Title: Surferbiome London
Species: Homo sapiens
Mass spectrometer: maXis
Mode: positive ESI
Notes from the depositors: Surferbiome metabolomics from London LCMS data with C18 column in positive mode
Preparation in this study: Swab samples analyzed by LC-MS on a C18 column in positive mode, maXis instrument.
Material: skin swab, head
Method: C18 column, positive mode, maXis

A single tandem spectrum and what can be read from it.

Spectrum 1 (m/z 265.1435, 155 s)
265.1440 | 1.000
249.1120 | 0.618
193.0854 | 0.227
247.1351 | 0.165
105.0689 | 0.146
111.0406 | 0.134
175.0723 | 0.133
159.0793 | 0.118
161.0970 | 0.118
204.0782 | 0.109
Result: Ion formula C15H21O4+; adduct and structure open.
Structure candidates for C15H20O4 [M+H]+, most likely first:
  Michelenolide, C=C1C(=O)OC2C1CCC1(C)OC1CCC1(C)OC21, p=17%
  none of these, p=83%
Annotated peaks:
  105.0689 C8H9+
  159.0793 C11H11O+
  193.0854 C11H13O3+ loss of C4H8O
  204.0782 C12H12O3+•
  249.1120 C14H17O4+ loss of CH4
  265.1440 C15H21O4+ precursor
